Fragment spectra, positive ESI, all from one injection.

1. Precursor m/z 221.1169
91.0547 3 | 93.0703 3 | 121.0649 83 "C8H9O+" | 138.0912 17 | 161.0598 3 | 172.0882 17 "C12H12O+•" | 173.0597 4 | 175.0751 3 | 180.1017 30 | 188.0830 33 "C12H12O2+•" | 191.1066 9 "C12H15O2+ (CH2O lost)" | 203.1064 100 "C13H15O2+ (H2O lost)" | 221.1168 7 "C13H17O3+ precursor"
Call: The ion is C13H17O3+. tR 379 s.

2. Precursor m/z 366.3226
81.0704 3 | 83.0860 5 "C6H11+" | 85.1017 19 "C6H13+" | 89.0602 100 | 95.0859 3 | 97.1016 6 "C7H13+" | 99.1171 3 | 107.0705 7 "C4H11O3+" | 111.1172 2 | 133.0859 45 | 151.0964 7 "C6H15O4+" | 177.1120 11 | 195.1225 48 "C8H19O5+" | 243.2318 4 | 349.2946 45 "C19H41O5+ (NH3 lost)" | 349.3420 3
Call: Likely formula C19H40O5 ([M+NH4]+, ion C19H44NO5+). Likely class: Organooxygen compounds. tR 410 s.
Possible structures for C19H40O5 [M+NH4]+ (probability): 2-[2-[2-(2-undecoxyethoxy)ethoxy]ethoxy]ethanol, CCCCCCCCCCCOCCOCCOCCOCCO, p=0.23 | none of these, p=0.77

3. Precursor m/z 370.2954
81.0704 5 "C6H9+" | 87.0445 3 | 95.0859 5 "C7H11+" | 99.0808 8 "C6H11O+" | 105.0701 10 "C8H9+" | 107.0857 4 "C8H11+" | 109.0649 4 | 109.1014 4 "C8H13+" | 123.1170 3 | 165.1273 22 "C11H17O+" | 177.1272 3 | 181.1584 8 "C12H21O+" | 251.1632 4 | 261.2207 13 "C18H29O+" | 279.2314 5 "C18H31O2+ (C3H9NO2 lost)" | 289.2157 47 "C19H29O2+ (C2H11NO2 lost)" | 307.2263 100 "C19H31O3+ (C2H9NO lost)" | 325.2363 3
Call: The ion is C21H40NO4+. tR 394 s.

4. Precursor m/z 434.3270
76.0399 13 "C2H6NO2+" | 81.0704 11 "C6H9+" | 95.0858 12 "C7H11+" | 107.0857 9 "C8H11+" | 109.1016 9 "C8H13+" | 121.1012 10 "C9H13+" | 135.1168 15 "C10H15+" | 147.1167 9 "C11H15+" | 149.1324 11 "C11H17+" | 161.1323 13 "C12H17+" | 182.0811 16 "C9H12NO3+" | 215.1791 12 "C16H23+" | 239.1633 13 "C14H23O3+" | 323.2730 14 "C24H35+" | 339.2679 15 "C24H35O+ (C2H9NO3 lost)" | 341.2826 11 "C24H37O+ (C2H7NO3 lost)" | 357.2784 100 "C24H37O2+ (C2H7NO2 lost)" | 416.3158 27 "C26H42NO3+ (H2O lost)"
Call: Ion formula probably C26H44NO4+. tR 392 s.

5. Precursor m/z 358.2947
81.0704 24 "C6H9+" | 93.0703 22 "C7H9+" | 95.0859 34 "C7H11+" | 107.0858 27 "C8H11+" | 109.1014 45 "C8H13+" | 111.1171 20 "C8H15+" | 121.1013 35 "C9H13+" | 123.1169 29 "C9H15+" | 133.1012 14 "C10H13+" | 135.1168 38 "C10H15+" | 139.1116 61 "C9H15O+" | 147.1168 15 "C11H15+" | 149.1324 71 "C11H17+" | 151.1116 70 "C10H15O+" | 169.1222 22 "C10H17O2+" | 287.2365 20 "C20H31O+ (H9NO3 lost)" | 305.2469 100 "C20H33O2+ (2 H2O + NH3 lost)" | 323.2576 74 "C20H35O3+ (H2O + NH3 lost)"
Call: Likely formula C20H36O4 ([M+NH4]+, ion C20H40NO4+). tR 383 s.

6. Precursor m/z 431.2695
91.0547 12 "C7H7+" | 95.0860 18 "C7H11+" | 105.0338 12 "C7H5O+" | 117.0701 59 "C9H9+" | 121.1015 17 "C9H13+" | 129.0699 100 "C10H9+" | 131.0855 27 "C10H11+" | 139.1119 22 "C9H15O+" | 143.0852 22 "C11H11+" | 147.0679 29 "C9H9NO+•" | 167.1177 12 "C9H15N2O+" | 198.0922 15 "C13H12NO+" | 199.1483 25 "C15H19+" | 214.1091 25 | 216.1747 16 "C15H22N+" | 373.2270 94 "C25H29N2O+ (C3H6O lost)" | 413.2584 92 "C28H33N2O+ (H2O lost)" | 431.2697 49 "C28H35N2O2+ precursor"
Call: The ion is C28H35N2O2+. tR 417 s.

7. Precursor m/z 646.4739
85.1018 25 "C6H13+" | 87.0447 10 "C4H7O2+" | 89.0602 100 "C4H9O2+" | 117.0911 10 "C6H13O2+" | 127.1484 4 | 133.0859 55 "C6H13O3+" | 161.1174 4 | 163.0390 10 "C9H7O3+" | 171.1745 4 | 177.1122 19 "C8H17O4+" | 215.2002 9 "C13H27O2+" | 221.1377 4 "C10H21O5+" | 305.0398 4 | 305.0678 4 | 415.2815 13 | 416.2847 24 | 629.4486 6 "C31H65O12+ (NH3 lost)" | 646.4701 6 "C31H68NO12+ precursor"
Call: Likely formula C31H64O12 ([M+NH4]+, ion C31H68NO12+). Likely class: Organooxygen compounds. tR 389 s.
Possible structures for C31H64O12 [M+NH4]+ (probability): CCCCCCCCCOCCOCCOCCOCCOCCOCCOCCOCCOCCOCCOCCO, p=0.45 | none of these, p=0.55

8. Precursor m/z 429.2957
84.0813 3 | 86.0969 3 | 98.0968 2 | 115.0755 2 | 116.1071 5 "C6H14NO+" | 138.1276 4 "C9H16N+" | 142.0861 8 "C7H12NO2+" | 168.1380 2 | 214.1436 9 "C11H20NO3+" | 225.1595 4 "C12H21N2O2+" | 227.1752 2 | 243.1701 11 "C12H23N2O3+" | 267.2064 7 "C15H27N2O2+" | 297.2169 100 "C16H29N2O3+" | 316.2268 2 | 429.2959 25 "C22H41N2O6+ precursor"
Call: Likely formula C22H40N2O6 ([M+H]+, ion C22H41N2O6+). tR 403 s.

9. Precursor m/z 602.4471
83.0864 2 "C6H11+" | 85.1017 17 "C6H13+" | 87.0445 10 "C4H7O2+" | 89.0602 100 "C4H9O2+" | 117.0912 10 "C6H13O2+" | 127.1482 4 "C9H19+" | 131.0700 2 "C6H11O3+" | 133.0859 51 "C6H13O3+" | 171.1746 5 "C11H23O+" | 177.1118 18 "C8H17O4+" | 215.2003 9 "C13H27O2+" | 221.1382 4 "C10H21O5+" | 259.2263 5 "C15H31O3+" | 459.2787 2 | 585.4225 6 "C29H61O11+ (NH3 lost)" | 602.4534 6 "C29H64NO11+ precursor"
Call: Level 3: related to the [M+NH4]+ ion of Polidocanol, CCCCCCCCCCCCOCCOCCOCCOCCOCCOCCOCCOCCOCCO, with +O -CH2 (+1.9793 Da). Ion C29H64NO11+, neutral C29H60O11. The link is tentative. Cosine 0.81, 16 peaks. tR 388 s.

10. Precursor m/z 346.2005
93.0703 8 "C7H9+" | 97.0288 5 "C5H5O2+" | 98.9844 7 | 121.0649 100 "C8H9O+" | 121.1013 15 "C9H13+" | 131.0855 16 "C10H11+" | 138.0912 26 "C8H12NO+" | 149.0960 37 "C10H13O+" | 167.1065 32 "C10H15O2+" | 180.1017 68 "C10H14NO2+" | 269.1530 14 "C18H21O2+ (C2H7NO2 lost)" | 273.1310 9 | 286.1798 5 "C18H24NO2+ (C2H4O2 lost)" | 300.1958 6 "C19H26NO2+ (CH2O2 lost)" | 304.1906 6 "C18H26NO3+ (C2H2O lost)" | 328.1902 48 "C20H26NO3+ (H2O lost)" | 329.1938 9 | 346.2003 18 "C20H28NO4+ precursor"
Call: The ion is C20H28NO4+. tR 380 s.

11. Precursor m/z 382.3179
85.1018 19 "C6H13+" | 89.0602 100 "C4H9O2+" | 103.0758 17 "C5H11O2+" | 105.0701 14 "C8H9+" | 111.0444 5 "C6H7O2+" | 127.1482 5 "C9H19+" | 129.0480 19 | 133.0860 54 "C6H13O3+" | 136.0759 6 | 145.0426 20 | 146.0437 8 | 177.1124 10 "C8H17O4+" | 215.2004 7 | 239.1486 25 "C10H23O6+" | 348.2904 6 | 364.3219 15 | 365.2892 42 "C19H41O6+ (NH3 lost)" | 366.3022 7
Call: Likely formula C19H40O6 ([M+NH4]+, ion C19H44NO6+). Likely class: Organooxygen compounds. tR 388 s.
Possible structures for C19H40O6 [M+NH4]+ (probability): 3,6,9,12,15-Pentaoxatetracosan-1-ol, CCCCCCCCCOCCOCCOCCOCCOCCO, p=0.30 | CC(C)CCCCCCOCCOCCOCCOCCOCCO, p=0.05 | CCCCCC(C)CCOCCOCCOCCOCCOCCO, p=0.03 | none of these, p=0.62

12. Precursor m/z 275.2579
80.9484 3 | 85.1017 32 "C6H13+" | 89.0602 100 | 99.1175 3 | 107.0706 79 "C4H11O3+"
Call: The ion is C16H35O3+. Likely class: Organooxygen compounds. tR 421 s.

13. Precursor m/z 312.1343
91.0547 3 | 99.0807 2 | 111.0444 3 | 133.1011 4 "C10H13+" | 149.0234 2 | 149.0959 3 | 166.1302 2 | 185.0708 23 "C11H9N2O+" | 193.0609 3 | 203.1423 5 | 203.1791 6 | 213.0658 20 "C12H9N2O2+ (C5H9NO lost)" | 248.1181 12 "C16H14N3+ (CH2O2 + H2O lost)" | 249.1845 29 | 266.1285 100 "C16H16N3O+ (CH2O2 lost)" | 267.1956 3 | 284.1181 2 | 312.1355 28 "C17H18N3O3+ precursor"
Call: Likely formula C17H17N3O3 ([M+H]+, ion C17H18N3O3+). tR 380 s.
Possible structures for C17H17N3O3 [M+H]+ (probability): CC(C)C(NC(=O)c1cc2c(cn1)[nH]c1ccccc12)C(=O)O, p=0.31 | CC(C)C(NC(=O)c1nccc2c1[nH]c1ccccc12)C(=O)O (in silico), p=0.09 | none of these, p=0.60

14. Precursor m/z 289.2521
81.0705 35 "C6H9+" | 93.0703 28 "C7H9+" | 95.0859 65 "C7H11+" | 107.0858 37 "C8H11+" | 109.1015 48 "C8H13+" | 119.0857 24 "C9H11+" | 121.1014 47 "C9H13+" | 123.1170 38 "C9H15+" | 133.1012 23 "C10H13+" | 135.1169 35 "C10H15+" | 147.1167 25 "C11H15+" | 149.1324 26 "C11H17+" | 159.1167 20 "C12H15+" | 161.1323 28 "C12H17+" | 163.1481 34 "C12H19+" | 215.1797 21 "C16H23+ (C4H10O lost)" | 271.2418 54 "C20H31+ (H2O lost)" | 289.2519 100 "C20H33O+ precursor"
Call: The ion is C20H33O+. Likely class: Prenol lipids. tR 401 s.

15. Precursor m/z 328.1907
98.9845 48 | 105.0701 6 "C8H9+" | 109.1014 5 "C8H13+" | 111.0804 5 "C7H11O+" | 121.0648 8 "C8H9O+" | 162.0547 17 "C9H8NO2+" | 177.1274 11 "C12H17O+" | 214.0863 6 "C13H12NO2+" | 216.0654 34 "C12H10NO3+" | 225.1838 5 | 228.1384 6 "C15H18NO+" | 254.1176 10 "C16H16NO2+ (C4H10O lost)" | 257.1897 6 "C18H25O+ (C2HNO2 lost)" | 271.1201 6 | 272.1277 100 "C16H18NO3+ (C4H8 lost)" | 275.1996 11 | 293.2111 7 | 328.1909 40 "C20H26NO3+ precursor"
Call: The ion is C20H26NO3+. tR 382 s.

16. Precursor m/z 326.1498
167.0599 3 | 185.0709 28 "C11H9N2O+" | 212.0816 12 "C12H10N3O+" | 213.0658 26 "C12H9N2O2+" | 224.0817 2 | 262.1337 5 "C17H16N3+ (CH2O2 + H2O lost)" | 280.1443 100 "C17H18N3O+ (CH2O2 lost)" | 326.1497 42 "C18H20N3O3+ precursor"
Call: Likely formula C18H19N3O3 ([M+H]+, ion C18H20N3O3+). tR 387 s.
Possible structures for C18H19N3O3 [M+H]+ (probability): CCC(C)C(NC(=O)c1cc2c(cn1)[nH]c1ccccc12)C(=O)O, p=0.05 | CC(C)CC(NC(=O)c1nccc2c1[nH]c1ccccc12)C(=O)O (in silico), p=0.04 | CC(C)CC(NC(=O)c1cc2c(cn1)[nH]c1ccccc12)C(=O)O, p=0.03 | none of these, p=0.88

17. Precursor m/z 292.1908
85.1018 3 | 121.0649 100 "C8H9O+" | 138.0913 6 "C8H12NO+" | 180.1019 8 "C10H14NO2+" | 233.1536 4 | 236.1645 2 | 250.1800 25 "C15H24NO2+ (C2H2O lost)" | 292.1901 28 "C17H26NO3+ precursor"
Call: The ion is C17H26NO3+. tR 383 s.

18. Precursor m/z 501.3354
81.0704 3 | 95.0858 4 "C7H11+" | 109.1014 3 | 121.1010 4 "C9H13+" | 126.0220 37 "C2H8NO3S+" | 135.1170 4 "C10H15+" | 147.1168 3 | 149.1320 4 "C11H17+" | 159.1167 3 | 161.1324 2 | 177.1274 3 | 208.0638 3 | 213.1638 3 | 216.1416 7 "C11H22NOS+" | 225.1846 3 | 323.2732 14 "C24H35+" | 341.2838 19 "C24H37O+" | 466.2980 100 "C26H44NO4S+ (H2O + NH3 lost)"
Call: Taurolithocholic acid, CC(CCC(=O)NCCS(=O)(=O)O)C1CCC2C3CCC4CC(O)CCC4(C)C3CCC12C or a close isomer (C26H45NO5S, [M+NH4]+). Likely class: Steroids and steroid derivatives. tR 386 s.
Possible structures for C26H45NO5S [M+NH4]+ (probability): Taurolithocholic acid, CC(CCC(=O)NCCS(=O)(=O)O)C1CCC2C3CCC4CC(O)CCC4(C)C3CCC12C, p=0.42 | CC(CCC(=O)NCCS(=O)(=O)O)C1CCC2C3CCC4CC(O)CCC4(C)C3CC(C)C12, p=0.03 | none of these, p=0.55

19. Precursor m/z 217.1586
83.0860 2 | 91.0546 18 "C7H7+" | 95.0859 4 | 105.0338 3 | 105.0701 4 | 117.0700 10 "C9H9+" | 128.0620 3 | 129.0698 100 "C10H9+ (C5H12O lost)" | 131.0854 5 "C10H11+ (C5H10O lost)" | 133.0647 3 | 143.0854 10 "C11H11+ (C4H10O lost)" | 147.0802 20 "C10H11O+ (C5H10 lost)" | 157.1010 3 | 217.1584 12 "C15H21O+ precursor"
Call: The ion is C15H21O+. Likely class: Cinnamaldehydes. tR 417 s.

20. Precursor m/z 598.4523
81.0703 10 "C6H9+" | 87.0446 4 | 89.0600 2 | 97.0654 7 "C6H9O+" | 99.0808 34 "C6H11O+" | 101.0965 12 "C6H13O+" | 115.0756 33 "C6H11O2+" | 117.0911 16 "C6H13O2+" | 125.0962 2 | 157.1221 100 "C9H17O2+" | 159.1382 3 | 175.1331 7 "C9H19O3+" | 215.1637 12 "C12H23O3+" | 233.1748 3 | 325.2135 3 | 517.3903 3 | 581.4225 3 | 598.4587 3 "C30H64NO10+ precursor"
Call: Likely formula C30H60O10 ([M+NH4]+, ion C30H64NO10+). Likely class: Organooxygen compounds. tR 397 s.
Possible structures for C30H60O10 [M+NH4]+ (probability): C=CCOCC(C)OCC(C)OCC(C)OCC(C)OCC(C)OCC(C)OCC(C)OCC(C)OCC(C)O (in silico), p=0.16 | C=CCOC(C)COC(C)COC(C)COC(C)COC(C)COC(C)COC(C)COC(C)COC(C)CO (in silico), p=0.04 | 1,5,9,13,17,21,25,29,33,37-decaoxacyclotetracontane, C1COCCCOCCCOCCCOCCCOCCCOCCCOCCCOCCCOCCCOC1, p=0.03 | none of these, p=0.77

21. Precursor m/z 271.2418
95.0859 16 "C7H11+" | 107.0858 9 "C8H11+" | 109.1014 15 "C8H13+" | 119.0856 11 "C9H11+" | 121.1012 9 "C9H13+" | 123.1168 9 "C9H15+" | 133.1010 10 "C10H13+" | 147.1166 14 "C11H15+" | 149.1323 10 "C11H17+" | 159.1166 10 "C12H15+" | 161.1322 13 "C12H17+" | 163.1478 8 "C12H19+" | 173.1322 8 "C13H17+ (C7H14 lost)" | 175.1479 12 "C13H19+ (C7H12 lost)" | 187.1479 8 "C14H19+ (C6H12 lost)" | 201.1635 13 "C15H21+ (C5H10 lost)" | 215.1791 14 "C16H23+ (C4H8 lost)" | 271.2415 100 "C20H31+ precursor"
Call: The ion is C20H31+. tR 405 s.

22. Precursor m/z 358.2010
85.0289 35 "C4H5O2+" | 95.0859 73 "C7H11+" | 111.0442 33 "C6H7O2+" | 121.1014 67 "C9H13+" | 123.1169 65 "C9H15+" | 135.1168 33 "C10H15+" | 146.0601 30 "C9H8NO+" | 160.0756 100 "C10H10NO+" | 163.1115 29 "C11H15O+" | 175.0748 37 "C11H11O2+" | 178.0860 46 "C10H12NO2+" | 181.1220 94 "C11H17O2+" | 190.0860 61 "C11H12NO2+" | 256.1740 29 | 298.1796 59 "C19H24NO2+ (C2H4O2 lost)" | 326.2151 47 | 340.1909 47 "C21H26NO3+ (H2O lost)" | 358.2031 35 "C21H28NO4+ precursor"
Call: Ion formula probably C21H28NO4+. tR 378 s.

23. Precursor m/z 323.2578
81.0704 34 "C6H9+" | 93.0703 36 "C7H9+" | 95.0859 40 "C7H11+" | 107.0858 44 "C8H11+" | 109.1014 50 "C8H13+" | 111.1170 28 "C8H15+" | 121.1013 51 "C9H13+" | 123.1170 31 "C9H15+" | 133.1012 24 "C10H13+" | 135.1168 37 "C10H15+" | 139.1116 91 "C9H15O+" | 147.1166 19 "C11H15+" | 149.1324 76 "C11H17+" | 151.1116 100 "C10H15O+" | 167.1428 16 | 169.1223 21 | 305.2465 58 "C20H33O2+ (H2O lost)" | 323.2569 28 "C20H35O3+ precursor"
Call: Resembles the [M+H-H2O]+ spectrum of FA 18:1;O2 (m/z 297.2424); the precursor differs by +C2H2. That gives C20H35O3+. Suggests C2H2 more (two carbons and a double bond). Treat the relationship as a lead only. tR 384 s.

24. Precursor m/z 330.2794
81.0704 22 "C6H9+" | 93.0702 15 "C7H9+" | 95.0859 35 "C7H11+" | 107.0857 23 "C8H11+" | 109.1014 27 "C8H13+" | 119.0856 21 "C9H11+" | 121.1012 24 "C9H13+" | 123.1168 28 "C9H15+" | 133.1011 17 "C10H13+" | 135.1167 19 "C10H15+" | 147.1166 19 "C11H15+" | 149.1323 17 "C11H17+" | 161.1323 19 "C12H17+" | 175.1479 16 "C13H19+" | 215.1792 18 "C16H23+" | 271.2415 29 "C20H31+ (C2H5NO lost)" | 288.2680 31 "C20H34N+ (C2H2O lost)" | 330.2794 100 "C22H36NO+ precursor"
Call: The ion is C22H36NO+. tR 406 s.

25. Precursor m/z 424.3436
95.0860 5 "C7H11+" | 99.0808 24 | 107.0860 5 "C8H11+" | 145.1011 6 "C11H13+" | 159.1165 7 "C12H15+" | 173.1322 10 "C13H17+" | 199.1487 5 "C15H19+" | 213.1633 8 "C16H21+" | 225.1632 13 "C17H21+" | 227.1790 9 "C17H23+" | 243.1743 5 | 253.1946 5 | 279.2102 4 | 281.1484 5 | 295.2414 8 | 335.2728 56 "C25H35+ (H11NO4 lost)" | 353.2835 100 "C25H37O+ (H9NO3 lost)" | 371.2943 55 "C25H39O2+ (2 H2O + NH3 lost)"
Call: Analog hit: trihydroxycholestanoic acid | CC(CCCC(C)C1CCC2C3C(O)CC4CC(O)CCC4(C)C3CC(O)C12C)C(=O)O | [M+NH4]+ | delta -44.0262 | -C2H4O. Formula C25H42O4, [M+NH4]+. The formula is firmer than the structure. tR 381 s.

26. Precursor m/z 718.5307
85.1017 17 "C6H13+" | 87.0445 11 "C4H7O2+" | 89.0602 100 "C4H9O2+" | 97.1015 3 | 99.1173 4 | 117.0910 9 "C6H13O2+" | 130.0863 2 | 131.0702 3 | 133.0859 48 "C6H13O3+" | 155.1791 3 | 177.1119 16 "C8H17O4+" | 221.1383 3 | 243.2315 6 "C15H31O2+" | 287.2563 4 | 329.2451 4 | 330.2472 2 | 701.4991 4 | 718.5218 5
Call: Likely formula C35H72O13 ([M+NH4]+, ion C35H76NO13+). Likely class: Organooxygen compounds. tR 405 s.
Possible structures for C35H72O13 [M+NH4]+ (probability): CCCCCCCCCCCOCCOCCOCCOCCOCCOCCOCCOCCOCCOCCOCCOCCO, p=0.48 | none of these, p=0.52

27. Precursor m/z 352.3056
83.0861 3 | 85.1017 22 "C6H13+" | 89.0602 100 | 99.1171 2 | 107.0706 6 "C4H11O3+" | 133.0859 40 | 151.0963 6 "C6H15O4+" | 177.1121 11 | 195.1225 42 "C8H19O5+" | 229.2158 5 | 243.1325 3 | 335.2786 50 "C18H39O5+ (NH3 lost)"
Call: Likely formula C18H38O5 ([M+NH4]+, ion C18H42NO5+). Likely class: Organooxygen compounds. tR 402 s.
Possible structures for C18H38O5 [M+NH4]+ (probability): 2-[2-[2-(2-decoxyethoxy)ethoxy]ethoxy]ethanol, CCCCCCCCCCOCCOCCOCCOCCO, p=0.37 | 2-[2-[2-[2-(8-methylnonoxy)ethoxy]ethoxy]ethoxy]ethanol, CC(C)CCCCCCCOCCOCCOCCOCCO, p=0.05 | none of these, p=0.58

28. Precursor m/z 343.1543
77.0059 15 | 81.0703 18 "C6H9+" | 95.0163 38 | 95.0859 23 "C7H11+" | 132.0443 13 | 135.0443 23 "C8H7O2+" | 146.0598 13 | 149.0232 21 "C8H5O3+" | 163.0752 58 "C10H11O2+" | 165.0545 20 "C9H9O3+" | 177.0909 100 "C11H13O2+" | 193.0856 29 "C11H13O3+" | 205.0856 80 "C12H13O3+" | 207.1012 69 "C12H15O3+" | 219.1742 14 | 235.0963 57 "C13H15O4+" | 261.1433 75 | 325.2552 24
Call: The ion is C20H23O5+. tR 380 s.

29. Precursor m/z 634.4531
85.1018 18 "C6H13+" | 87.0446 13 "C4H7O2+" | 89.0602 100 "C4H9O2+" | 100.0761 8 | 121.0649 21 "C8H9O+" | 131.0708 7 "C6H11O3+" | 133.0859 69 "C6H13O3+" | 135.0798 7 "C9H11O+" | 147.0804 10 "C10H11O+" | 149.0963 8 "C10H13O+" | 165.0911 16 "C10H13O2+" | 177.1123 19 "C8H17O4+" | 199.1441 9 | 209.1169 6 "C12H17O3+" | 247.2052 25 "C17H27O+" | 291.2313 39 "C19H31O2+" | 335.2576 8 "C21H35O3+" | 617.4290 14 "C33H61O10+ (NH3 lost)"
Call: The ion is C33H64NO10+. Likely class: Phenol ethers. tR 412 s.

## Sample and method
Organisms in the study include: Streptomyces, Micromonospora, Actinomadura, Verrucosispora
MS platform: Q Exactive
Preparation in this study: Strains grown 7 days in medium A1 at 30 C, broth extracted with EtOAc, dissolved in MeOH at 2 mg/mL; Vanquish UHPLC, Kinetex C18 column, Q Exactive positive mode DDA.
Study design: Marine actinomycete strains isolated from sediments were cultured under identical conditions and their ethyl acetate crude extracts profiled by untargeted LC-MS/MS. The study compares metabolite profiles across strains and genera to assess the influence of taxonomy.
Medium: medium A1
Strain: PTE-021
Time: 7 days
Extract: ethyl acetate
Material: bacterial culture crude extract
Method: Q Exactive, C18, positive mode
Project: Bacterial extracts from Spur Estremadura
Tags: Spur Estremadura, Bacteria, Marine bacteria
